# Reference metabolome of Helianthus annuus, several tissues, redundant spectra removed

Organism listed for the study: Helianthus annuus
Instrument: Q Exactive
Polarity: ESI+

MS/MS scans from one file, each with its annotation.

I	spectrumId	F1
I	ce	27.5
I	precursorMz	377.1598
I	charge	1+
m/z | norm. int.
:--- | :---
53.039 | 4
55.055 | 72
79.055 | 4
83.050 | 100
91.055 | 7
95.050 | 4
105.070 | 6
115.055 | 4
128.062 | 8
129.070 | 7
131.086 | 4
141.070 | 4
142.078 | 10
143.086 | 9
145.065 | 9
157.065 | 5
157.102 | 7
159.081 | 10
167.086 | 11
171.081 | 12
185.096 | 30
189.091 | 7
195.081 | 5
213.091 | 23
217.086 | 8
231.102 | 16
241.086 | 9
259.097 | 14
C20H25O7+; most likely C20H24O7 as [M+H]+. No structure assigned.
Assigned peaks: 259.097 = C15H15O4+; 241.086 = C15H13O3+; 231.102 = C14H15O3+; 217.086 = C13H13O3+; 213.091 = C14H13O2+; 195.081 = C14H11O+; 189.091 = C12H13O2+; 185.096 = C13H13O+; 171.081 = C12H11O+; 167.086 = C13H11+; 159.081 = C11H11O+; 157.102 = C12H13+; 157.065 = C11H9O+; 145.065 = C10H9O+; 143.086 = C11H11+; 141.070 = C11H9+; 129.070 = C10H9+; 115.055 = C9H7+; 105.070 = C8H9+; 95.050 = C6H7O+; 91.055 = C7H7+; 83.050 = C5H7O+; 79.055 = C6H7+; 55.055 = C4H7+; 53.039 = C4H5+

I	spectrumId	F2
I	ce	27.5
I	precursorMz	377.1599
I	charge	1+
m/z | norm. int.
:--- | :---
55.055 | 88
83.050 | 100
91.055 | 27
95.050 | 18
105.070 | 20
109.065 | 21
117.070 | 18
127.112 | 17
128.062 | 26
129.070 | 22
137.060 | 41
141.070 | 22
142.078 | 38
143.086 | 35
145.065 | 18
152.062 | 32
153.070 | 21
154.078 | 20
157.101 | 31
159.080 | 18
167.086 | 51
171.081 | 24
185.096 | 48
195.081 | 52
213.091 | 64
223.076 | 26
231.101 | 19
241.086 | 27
C20H25O7+; most likely C20H24O7 as [M+H]+. No structure assigned.
Assigned peaks: 213.091 = C14H13O2+; 195.081 = C14H11O+; 185.096 = C13H13O+; 171.081 = C12H11O+; 167.086 = C13H11+; 159.080 = C11H11O+; 157.101 = C12H13+; 154.078 = C12H10+•; 153.070 = C12H9+; 152.062 = C12H8+•; 145.065 = C10H9O+; 143.086 = C11H11+; 142.078 = C11H10+•; 141.070 = C11H9+; 137.060 = C8H9O2+; 129.070 = C10H9+; 128.062 = C10H8+•; 127.112 = C8H15O+; 117.070 = C9H9+; 109.065 = C7H9O+; 105.070 = C8H9+; 95.050 = C6H7O+; 91.055 = C7H7+; 83.050 = C5H7O+; 55.055 = C4H7+

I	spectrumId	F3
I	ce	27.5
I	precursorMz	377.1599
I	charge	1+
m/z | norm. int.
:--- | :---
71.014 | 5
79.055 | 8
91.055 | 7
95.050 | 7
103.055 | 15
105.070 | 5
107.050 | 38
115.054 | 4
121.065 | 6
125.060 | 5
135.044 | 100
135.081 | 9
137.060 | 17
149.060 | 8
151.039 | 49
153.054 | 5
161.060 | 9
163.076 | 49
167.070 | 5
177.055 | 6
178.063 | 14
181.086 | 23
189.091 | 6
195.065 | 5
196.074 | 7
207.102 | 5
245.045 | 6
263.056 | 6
Ion formula C20H25O7+; adduct and structure open.
Assigned peaks: 263.056 = C13H11O6+; 245.045 = C13H9O5+; 207.102 = C12H15O3+; 195.065 = C10H11O4+; 189.091 = C12H13O2+; 181.086 = C10H13O3+; 178.063 = C10H10O3+•; 177.055 = C10H9O3+; 167.070 = C9H11O3+; 163.076 = C10H11O2+; 161.060 = C10H9O2+; 153.054 = C8H9O3+; 151.039 = C8H7O3+; 149.060 = C9H9O2+; 137.060 = C8H9O2+; 135.081 = C9H11O+; 135.044 = C8H7O2+; 125.060 = C7H9O2+; 121.065 = C8H9O+; 115.054 = C9H7+; 107.050 = C7H7O+; 105.070 = C8H9+; 103.055 = C8H7+; 95.050 = C6H7O+; 91.055 = C7H7+; 79.055 = C6H7+; 71.014 = C3H3O2+

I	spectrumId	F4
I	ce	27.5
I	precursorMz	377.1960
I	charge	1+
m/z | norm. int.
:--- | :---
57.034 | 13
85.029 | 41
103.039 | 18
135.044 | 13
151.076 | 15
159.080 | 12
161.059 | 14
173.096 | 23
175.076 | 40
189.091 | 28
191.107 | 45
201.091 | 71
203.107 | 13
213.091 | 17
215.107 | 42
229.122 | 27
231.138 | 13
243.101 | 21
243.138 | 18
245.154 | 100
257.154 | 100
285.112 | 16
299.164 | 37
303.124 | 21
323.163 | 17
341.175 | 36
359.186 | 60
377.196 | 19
Ion formula C21H29O6+; adduct and structure open.
Assigned peaks: 377.196 = C21H29O6+ (precursor); 359.186 = C21H27O5+ (loss of H2O); 303.124 = C17H19O5+ (loss of C4H10O); 299.164 = C19H23O3+ (loss of C2H6O3); 257.154 = C17H21O2+; 245.154 = C16H21O2+; 243.101 = C15H15O3+; 231.138 = C15H19O2+; 229.122 = C15H17O2+; 215.107 = C14H15O2+; 213.091 = C14H13O2+; 203.107 = C13H15O2+; 201.091 = C13H13O2+; 191.107 = C12H15O2+; 189.091 = C12H13O2+; 175.076 = C11H11O2+; 173.096 = C12H13O+; 161.059 = C10H9O2+; 159.080 = C11H11O+; 151.076 = C9H11O2+; 135.044 = C8H7O2+; 103.039 = C4H7O3+; 85.029 = C4H5O2+; 57.034 = C3H5O+

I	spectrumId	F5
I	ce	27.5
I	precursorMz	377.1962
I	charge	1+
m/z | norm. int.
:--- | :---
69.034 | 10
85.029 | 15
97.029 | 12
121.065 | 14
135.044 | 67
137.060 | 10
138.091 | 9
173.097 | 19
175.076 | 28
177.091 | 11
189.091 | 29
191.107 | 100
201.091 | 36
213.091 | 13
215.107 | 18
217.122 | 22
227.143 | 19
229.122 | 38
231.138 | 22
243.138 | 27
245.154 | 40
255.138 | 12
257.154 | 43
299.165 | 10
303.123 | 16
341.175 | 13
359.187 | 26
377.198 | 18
Ion formula C21H29O6+; adduct and structure open.
Assigned peaks: 377.198 = C21H29O6+ (precursor); 359.187 = C21H27O5+ (loss of H2O); 341.175 = C21H25O4+ (loss of 2 H2O); 303.123 = C17H19O5+ (loss of C4H10O); 299.165 = C19H23O3+ (loss of C2H6O3); 257.154 = C17H21O2+; 255.138 = C17H19O2+; 245.154 = C16H21O2+; 243.138 = C16H19O2+; 231.138 = C15H19O2+; 229.122 = C15H17O2+; 227.143 = C16H19O+; 217.122 = C14H17O2+; 215.107 = C14H15O2+; 213.091 = C14H13O2+; 201.091 = C13H13O2+; 191.107 = C12H15O2+; 189.091 = C12H13O2+; 177.091 = C11H13O2+; 175.076 = C11H11O2+; 173.097 = C12H13O+; 137.060 = C8H9O2+; 135.044 = C8H7O2+; 121.065 = C8H9O+; 97.029 = C5H5O2+; 85.029 = C4H5O2+; 69.034 = C4H5O+

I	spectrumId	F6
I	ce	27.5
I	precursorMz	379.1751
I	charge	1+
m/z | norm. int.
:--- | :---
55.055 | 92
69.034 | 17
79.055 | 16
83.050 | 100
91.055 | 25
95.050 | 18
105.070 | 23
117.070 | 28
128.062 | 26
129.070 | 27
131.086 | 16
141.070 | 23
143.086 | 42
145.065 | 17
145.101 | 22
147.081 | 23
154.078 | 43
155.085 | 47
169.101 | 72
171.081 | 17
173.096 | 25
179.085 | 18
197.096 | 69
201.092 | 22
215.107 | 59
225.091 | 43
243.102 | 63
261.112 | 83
C20H27O7+; most likely C20H26O7 as [M+H]+. No structure assigned. Likely class: Prenol lipids.
Assigned peaks: 261.112 = C15H17O4+; 243.102 = C15H15O3+; 215.107 = C14H15O2+; 201.092 = C13H13O2+; 197.096 = C14H13O+; 179.085 = C14H11+; 173.096 = C12H13O+; 171.081 = C12H11O+; 169.101 = C13H13+; 155.085 = C12H11+; 154.078 = C12H10+•; 147.081 = C10H11O+; 145.101 = C11H13+; 145.065 = C10H9O+; 143.086 = C11H11+; 141.070 = C11H9+; 131.086 = C10H11+; 129.070 = C10H9+; 128.062 = C10H8+•; 117.070 = C9H9+; 105.070 = C8H9+; 95.050 = C6H7O+; 91.055 = C7H7+; 83.050 = C5H7O+; 79.055 = C6H7+; 69.034 = C4H5O+; 55.055 = C4H7+

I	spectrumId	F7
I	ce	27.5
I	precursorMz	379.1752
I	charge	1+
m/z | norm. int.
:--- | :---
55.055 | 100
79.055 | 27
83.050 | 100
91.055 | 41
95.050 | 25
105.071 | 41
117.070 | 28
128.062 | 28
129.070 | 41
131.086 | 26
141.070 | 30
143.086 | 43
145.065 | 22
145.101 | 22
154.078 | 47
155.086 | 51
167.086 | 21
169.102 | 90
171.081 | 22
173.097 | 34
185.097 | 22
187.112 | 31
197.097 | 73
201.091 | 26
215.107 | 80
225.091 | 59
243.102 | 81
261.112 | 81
C20H27O7+; most likely C20H26O7 as [M+H]+. No structure assigned.
Assigned peaks: 261.112 = C15H17O4+; 243.102 = C15H15O3+; 215.107 = C14H15O2+; 201.091 = C13H13O2+; 197.097 = C14H13O+; 187.112 = C13H15O+; 185.097 = C13H13O+; 173.097 = C12H13O+; 171.081 = C12H11O+; 169.102 = C13H13+; 167.086 = C13H11+; 155.086 = C12H11+; 154.078 = C12H10+•; 145.101 = C11H13+; 145.065 = C10H9O+; 143.086 = C11H11+; 141.070 = C11H9+; 131.086 = C10H11+; 129.070 = C10H9+; 128.062 = C10H8+•; 117.070 = C9H9+; 105.071 = C8H9+; 95.050 = C6H7O+; 91.055 = C7H7+; 83.050 = C5H7O+; 79.055 = C6H7+; 55.055 = C4H7+

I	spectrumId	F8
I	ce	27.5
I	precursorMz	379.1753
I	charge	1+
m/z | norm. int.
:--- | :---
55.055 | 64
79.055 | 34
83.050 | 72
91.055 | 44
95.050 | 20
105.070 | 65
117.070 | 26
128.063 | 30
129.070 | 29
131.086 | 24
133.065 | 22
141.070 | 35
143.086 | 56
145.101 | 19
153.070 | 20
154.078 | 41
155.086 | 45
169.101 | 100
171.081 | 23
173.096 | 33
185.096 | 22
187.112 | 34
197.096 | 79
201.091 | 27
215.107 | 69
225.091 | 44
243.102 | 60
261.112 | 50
C20H27O7+; most likely C20H26O7 as [M+H]+. No structure assigned. Likely class: Prenol lipids.
Assigned peaks: 261.112 = C15H17O4+; 243.102 = C15H15O3+; 215.107 = C14H15O2+; 201.091 = C13H13O2+; 197.096 = C14H13O+; 187.112 = C13H15O+; 185.096 = C13H13O+; 173.096 = C12H13O+; 171.081 = C12H11O+; 169.101 = C13H13+; 155.086 = C12H11+; 154.078 = C12H10+•; 153.070 = C12H9+; 145.101 = C11H13+; 143.086 = C11H11+; 141.070 = C11H9+; 133.065 = C9H9O+; 131.086 = C10H11+; 129.070 = C10H9+; 128.063 = C10H8+•; 117.070 = C9H9+; 105.070 = C8H9+; 95.050 = C6H7O+; 91.055 = C7H7+; 83.050 = C5H7O+; 79.055 = C6H7+; 55.055 = C4H7+

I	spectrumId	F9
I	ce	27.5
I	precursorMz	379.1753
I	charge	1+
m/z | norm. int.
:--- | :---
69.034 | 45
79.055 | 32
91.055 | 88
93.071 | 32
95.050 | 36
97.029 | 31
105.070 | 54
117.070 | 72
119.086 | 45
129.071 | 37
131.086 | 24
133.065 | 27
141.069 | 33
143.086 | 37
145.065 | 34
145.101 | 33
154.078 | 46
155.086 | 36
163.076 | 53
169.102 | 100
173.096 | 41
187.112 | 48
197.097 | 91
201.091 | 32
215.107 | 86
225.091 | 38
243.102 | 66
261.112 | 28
C20H27O7+; most likely C20H26O7 as [M+H]+. No structure assigned. Likely class: Prenol lipids.
Assigned peaks: 261.112 = C15H17O4+; 243.102 = C15H15O3+; 215.107 = C14H15O2+; 201.091 = C13H13O2+; 197.097 = C14H13O+; 187.112 = C13H15O+; 173.096 = C12H13O+; 169.102 = C13H13+; 163.076 = C10H11O2+; 155.086 = C12H11+; 154.078 = C12H10+•; 145.101 = C11H13+; 145.065 = C10H9O+; 143.086 = C11H11+; 141.069 = C11H9+; 133.065 = C9H9O+; 131.086 = C10H11+; 129.071 = C10H9+; 119.086 = C9H11+; 117.070 = C9H9+; 105.070 = C8H9+; 97.029 = C5H5O2+; 95.050 = C6H7O+; 93.071 = C7H9+; 91.055 = C7H7+; 79.055 = C6H7+; 69.034 = C4H5O+

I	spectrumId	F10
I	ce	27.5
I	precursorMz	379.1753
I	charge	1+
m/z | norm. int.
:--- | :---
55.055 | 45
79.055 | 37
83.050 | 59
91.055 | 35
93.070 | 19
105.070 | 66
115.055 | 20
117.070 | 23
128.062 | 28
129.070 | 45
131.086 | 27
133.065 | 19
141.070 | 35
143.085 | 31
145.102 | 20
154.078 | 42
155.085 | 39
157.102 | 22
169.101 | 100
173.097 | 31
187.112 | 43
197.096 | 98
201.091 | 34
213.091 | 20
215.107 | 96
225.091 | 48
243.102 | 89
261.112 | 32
C20H27O7+; most likely C20H26O7 as [M+H]+. No structure assigned. Likely class: Prenol lipids.
Assigned peaks: 261.112 = C15H17O4+; 243.102 = C15H15O3+; 215.107 = C14H15O2+; 213.091 = C14H13O2+; 201.091 = C13H13O2+; 197.096 = C14H13O+; 187.112 = C13H15O+; 173.097 = C12H13O+; 169.101 = C13H13+; 157.102 = C12H13+; 155.085 = C12H11+; 154.078 = C12H10+•; 145.102 = C11H13+; 143.085 = C11H11+; 141.070 = C11H9+; 133.065 = C9H9O+; 131.086 = C10H11+; 129.070 = C10H9+; 128.062 = C10H8+•; 117.070 = C9H9+; 115.055 = C9H7+; 105.070 = C8H9+; 93.070 = C7H9+; 91.055 = C7H7+; 83.050 = C5H7O+; 79.055 = C6H7+; 55.055 = C4H7+

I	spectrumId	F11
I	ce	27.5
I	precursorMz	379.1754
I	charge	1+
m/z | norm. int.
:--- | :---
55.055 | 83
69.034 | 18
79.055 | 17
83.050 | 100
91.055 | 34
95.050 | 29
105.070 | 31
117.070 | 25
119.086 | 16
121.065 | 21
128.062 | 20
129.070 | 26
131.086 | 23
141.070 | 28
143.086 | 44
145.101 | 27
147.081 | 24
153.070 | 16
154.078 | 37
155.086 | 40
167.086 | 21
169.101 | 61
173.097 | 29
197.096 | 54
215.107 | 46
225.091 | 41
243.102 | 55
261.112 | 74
C20H27O7+; most likely C20H26O7 as [M+H]+. No structure assigned.
Assigned peaks: 261.112 = C15H17O4+; 243.102 = C15H15O3+; 215.107 = C14H15O2+; 197.096 = C14H13O+; 173.097 = C12H13O+; 169.101 = C13H13+; 167.086 = C13H11+; 155.086 = C12H11+; 154.078 = C12H10+•; 153.070 = C12H9+; 147.081 = C10H11O+; 145.101 = C11H13+; 143.086 = C11H11+; 141.070 = C11H9+; 131.086 = C10H11+; 129.070 = C10H9+; 128.062 = C10H8+•; 121.065 = C8H9O+; 119.086 = C9H11+; 117.070 = C9H9+; 105.070 = C8H9+; 95.050 = C6H7O+; 91.055 = C7H7+; 83.050 = C5H7O+; 79.055 = C6H7+; 69.034 = C4H5O+; 55.055 = C4H7+

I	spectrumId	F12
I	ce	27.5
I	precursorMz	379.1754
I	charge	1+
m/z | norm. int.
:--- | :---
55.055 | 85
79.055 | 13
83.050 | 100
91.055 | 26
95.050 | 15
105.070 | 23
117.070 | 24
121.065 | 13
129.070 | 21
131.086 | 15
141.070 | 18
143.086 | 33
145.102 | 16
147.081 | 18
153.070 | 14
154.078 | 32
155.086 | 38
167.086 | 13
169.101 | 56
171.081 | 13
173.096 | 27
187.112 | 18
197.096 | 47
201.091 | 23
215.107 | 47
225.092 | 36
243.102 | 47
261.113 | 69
C20H27O7+; most likely C20H26O7 as [M+H]+. No structure assigned.
Assigned peaks: 261.113 = C15H17O4+; 243.102 = C15H15O3+; 215.107 = C14H15O2+; 201.091 = C13H13O2+; 197.096 = C14H13O+; 187.112 = C13H15O+; 173.096 = C12H13O+; 171.081 = C12H11O+; 169.101 = C13H13+; 167.086 = C13H11+; 155.086 = C12H11+; 154.078 = C12H10+•; 153.070 = C12H9+; 147.081 = C10H11O+; 145.102 = C11H13+; 143.086 = C11H11+; 141.070 = C11H9+; 131.086 = C10H11+; 129.070 = C10H9+; 121.065 = C8H9O+; 117.070 = C9H9+; 105.070 = C8H9+; 95.050 = C6H7O+; 91.055 = C7H7+; 83.050 = C5H7O+; 79.055 = C6H7+; 55.055 = C4H7+

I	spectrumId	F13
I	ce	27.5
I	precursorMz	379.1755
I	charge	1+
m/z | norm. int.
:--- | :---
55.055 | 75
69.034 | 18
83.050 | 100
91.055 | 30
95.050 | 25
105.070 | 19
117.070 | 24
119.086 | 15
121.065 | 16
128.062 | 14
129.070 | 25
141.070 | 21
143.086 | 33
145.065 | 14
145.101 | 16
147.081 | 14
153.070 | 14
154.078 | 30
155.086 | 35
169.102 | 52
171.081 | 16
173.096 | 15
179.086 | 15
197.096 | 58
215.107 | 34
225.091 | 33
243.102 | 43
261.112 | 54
C20H27O7+; most likely C20H26O7 as [M+H]+. No structure assigned. Likely class: Prenol lipids.
Assigned peaks: 261.112 = C15H17O4+; 243.102 = C15H15O3+; 215.107 = C14H15O2+; 197.096 = C14H13O+; 179.086 = C14H11+; 173.096 = C12H13O+; 171.081 = C12H11O+; 169.102 = C13H13+; 155.086 = C12H11+; 154.078 = C12H10+•; 153.070 = C12H9+; 147.081 = C10H11O+; 145.101 = C11H13+; 145.065 = C10H9O+; 143.086 = C11H11+; 141.070 = C11H9+; 129.070 = C10H9+; 128.062 = C10H8+•; 121.065 = C8H9O+; 119.086 = C9H11+; 117.070 = C9H9+; 105.070 = C8H9+; 95.050 = C6H7O+; 91.055 = C7H7+; 83.050 = C5H7O+; 69.034 = C4H5O+; 55.055 = C4H7+

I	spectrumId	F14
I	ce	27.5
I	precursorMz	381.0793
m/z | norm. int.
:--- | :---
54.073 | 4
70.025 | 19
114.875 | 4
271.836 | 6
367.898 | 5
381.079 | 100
Unassigned.

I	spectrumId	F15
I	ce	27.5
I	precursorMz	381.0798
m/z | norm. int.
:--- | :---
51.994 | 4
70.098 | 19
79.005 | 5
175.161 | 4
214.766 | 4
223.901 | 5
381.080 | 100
No annotation.

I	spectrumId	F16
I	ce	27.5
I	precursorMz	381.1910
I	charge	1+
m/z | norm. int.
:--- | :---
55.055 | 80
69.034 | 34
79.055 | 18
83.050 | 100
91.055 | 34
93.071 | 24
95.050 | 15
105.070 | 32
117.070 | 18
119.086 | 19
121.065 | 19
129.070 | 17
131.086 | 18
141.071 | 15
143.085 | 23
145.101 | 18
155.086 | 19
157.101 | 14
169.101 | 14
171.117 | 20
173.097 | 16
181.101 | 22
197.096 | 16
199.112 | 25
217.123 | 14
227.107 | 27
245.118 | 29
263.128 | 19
C20H29O7+; most likely C20H28O7 as [M+H]+. No structure assigned. Likely class: Prenol lipids.
Assigned peaks: 245.118 = C15H17O3+; 217.123 = C14H17O2+; 199.112 = C14H15O+; 197.096 = C14H13O+; 181.101 = C14H13+; 173.097 = C12H13O+; 171.117 = C13H15+; 169.101 = C13H13+; 157.101 = C12H13+; 155.086 = C12H11+; 145.101 = C11H13+; 143.085 = C11H11+; 141.071 = C11H9+; 131.086 = C10H11+; 129.070 = C10H9+; 121.065 = C8H9O+; 119.086 = C9H11+; 117.070 = C9H9+; 105.070 = C8H9+; 95.050 = C6H7O+; 93.071 = C7H9+; 91.055 = C7H7+; 83.050 = C5H7O+; 79.055 = C6H7+; 69.034 = C4H5O+; 55.055 = C4H7+

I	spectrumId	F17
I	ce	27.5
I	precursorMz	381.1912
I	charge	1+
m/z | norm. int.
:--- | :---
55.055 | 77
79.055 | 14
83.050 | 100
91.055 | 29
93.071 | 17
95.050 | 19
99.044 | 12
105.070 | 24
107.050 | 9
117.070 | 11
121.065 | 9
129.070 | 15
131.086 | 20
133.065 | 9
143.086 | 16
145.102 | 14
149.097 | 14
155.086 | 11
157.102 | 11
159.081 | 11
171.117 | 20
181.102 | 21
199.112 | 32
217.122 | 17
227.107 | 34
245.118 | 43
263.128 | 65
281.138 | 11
C20H29O7+; most likely C20H28O7 as [M+H]+. No structure assigned. Likely class: Prenol lipids.
Assigned peaks: 281.138 = C15H21O5+; 263.128 = C15H19O4+; 245.118 = C15H17O3+; 217.122 = C14H17O2+; 199.112 = C14H15O+; 181.102 = C14H13+; 171.117 = C13H15+; 159.081 = C11H11O+; 157.102 = C12H13+; 155.086 = C12H11+; 149.097 = C10H13O+; 145.102 = C11H13+; 143.086 = C11H11+; 133.065 = C9H9O+; 131.086 = C10H11+; 129.070 = C10H9+; 121.065 = C8H9O+; 117.070 = C9H9+; 107.050 = C7H7O+; 105.070 = C8H9+; 99.044 = C5H7O2+; 95.050 = C6H7O+; 93.071 = C7H9+; 91.055 = C7H7+; 83.050 = C5H7O+; 79.055 = C6H7+; 55.055 = C4H7+

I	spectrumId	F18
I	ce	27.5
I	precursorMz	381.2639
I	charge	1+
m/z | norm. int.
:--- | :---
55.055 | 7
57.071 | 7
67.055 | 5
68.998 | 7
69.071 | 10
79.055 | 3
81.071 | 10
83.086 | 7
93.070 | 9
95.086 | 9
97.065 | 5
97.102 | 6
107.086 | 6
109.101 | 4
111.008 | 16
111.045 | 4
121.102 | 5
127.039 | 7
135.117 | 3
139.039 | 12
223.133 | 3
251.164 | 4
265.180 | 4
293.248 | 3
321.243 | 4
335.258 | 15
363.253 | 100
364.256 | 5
Ion formula C22H37O5+; adduct and structure open.
Assigned peaks: 363.253 = C22H35O4+ (loss of H2O); 335.258 = C21H35O3+ (loss of CH2O2); 321.243 = C20H33O3+ (loss of C2H4O2); 139.039 = C7H7O3+; 127.039 = C6H7O3+; 121.102 = C9H13+; 111.008 = C5H3O3+; 109.101 = C8H13+; 107.086 = C8H11+; 97.102 = C7H13+; 97.065 = C6H9O+; 95.086 = C7H11+; 93.070 = C7H9+; 83.086 = C6H11+; 81.071 = C6H9+; 69.071 = C5H9+; 68.998 = C3HO2+; 67.055 = C5H7+; 57.071 = C4H9+; 55.055 = C4H7+

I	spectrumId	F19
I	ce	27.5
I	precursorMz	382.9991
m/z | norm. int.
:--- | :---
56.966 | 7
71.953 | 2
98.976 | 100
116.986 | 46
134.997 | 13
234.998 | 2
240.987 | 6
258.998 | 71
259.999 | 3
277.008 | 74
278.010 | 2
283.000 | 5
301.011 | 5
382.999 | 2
No confident match or formula.

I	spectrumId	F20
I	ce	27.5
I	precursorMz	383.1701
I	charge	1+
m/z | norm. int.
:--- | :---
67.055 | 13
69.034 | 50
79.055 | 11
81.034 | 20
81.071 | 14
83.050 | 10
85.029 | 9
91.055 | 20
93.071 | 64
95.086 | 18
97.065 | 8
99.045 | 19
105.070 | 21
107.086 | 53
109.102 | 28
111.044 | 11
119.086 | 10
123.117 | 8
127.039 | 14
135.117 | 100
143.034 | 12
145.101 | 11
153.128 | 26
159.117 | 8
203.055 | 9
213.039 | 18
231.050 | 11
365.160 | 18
Ion formula C19H27O8+; adduct and structure open.
Assigned peaks: 365.160 = C19H25O7+ (loss of H2O); 231.050 = C9H11O7+; 213.039 = C9H9O6+; 203.055 = C8H11O6+; 159.117 = C12H15+; 153.128 = C10H17O+; 145.101 = C11H13+; 143.034 = C6H7O4+; 135.117 = C10H15+; 127.039 = C6H7O3+; 123.117 = C9H15+; 119.086 = C9H11+; 111.044 = C6H7O2+; 109.102 = C8H13+; 107.086 = C8H11+; 105.070 = C8H9+; 99.045 = C5H7O2+; 97.065 = C6H9O+; 95.086 = C7H11+; 93.071 = C7H9+; 91.055 = C7H7+; 85.029 = C4H5O2+; 83.050 = C5H7O+; 81.071 = C6H9+; 81.034 = C5H5O+; 79.055 = C6H7+; 69.034 = C4H5O+; 67.055 = C5H7+

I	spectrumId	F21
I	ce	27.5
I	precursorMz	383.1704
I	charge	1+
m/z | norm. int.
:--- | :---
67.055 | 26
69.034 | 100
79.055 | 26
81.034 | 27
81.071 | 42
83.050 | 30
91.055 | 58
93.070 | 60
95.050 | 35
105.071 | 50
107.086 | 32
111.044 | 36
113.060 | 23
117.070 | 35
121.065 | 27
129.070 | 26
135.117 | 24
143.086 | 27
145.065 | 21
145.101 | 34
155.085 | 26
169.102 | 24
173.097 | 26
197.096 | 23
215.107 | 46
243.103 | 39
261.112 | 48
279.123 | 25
C19H27O8+; most likely C19H26O8 as [M+H]+. No structure assigned.
Assigned peaks: 279.123 = C15H19O5+; 261.112 = C15H17O4+; 215.107 = C14H15O2+; 197.096 = C14H13O+; 173.097 = C12H13O+; 169.102 = C13H13+; 155.085 = C12H11+; 145.101 = C11H13+; 145.065 = C10H9O+; 143.086 = C11H11+; 135.117 = C10H15+; 129.070 = C10H9+; 121.065 = C8H9O+; 117.070 = C9H9+; 113.060 = C6H9O2+; 111.044 = C6H7O2+; 107.086 = C8H11+; 105.071 = C8H9+; 95.050 = C6H7O+; 93.070 = C7H9+; 91.055 = C7H7+; 83.050 = C5H7O+; 81.071 = C6H9+; 81.034 = C5H5O+; 79.055 = C6H7+; 69.034 = C4H5O+; 67.055 = C5H7+

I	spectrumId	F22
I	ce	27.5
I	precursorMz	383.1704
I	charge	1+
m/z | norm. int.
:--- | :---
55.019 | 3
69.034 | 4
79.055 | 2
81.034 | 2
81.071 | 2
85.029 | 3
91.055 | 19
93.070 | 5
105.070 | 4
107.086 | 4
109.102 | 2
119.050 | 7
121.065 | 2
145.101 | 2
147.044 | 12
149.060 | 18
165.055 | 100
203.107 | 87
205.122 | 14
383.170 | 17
Ion formula C19H27O8+; adduct and structure open.
Assigned peaks: 383.170 = C19H27O8+ (precursor); 205.122 = C13H17O2+; 203.107 = C13H15O2+; 165.055 = C9H9O3+; 149.060 = C9H9O2+; 147.044 = C9H7O2+; 119.050 = C8H7O+; 93.070 = C7H9+; 91.055 = C7H7+
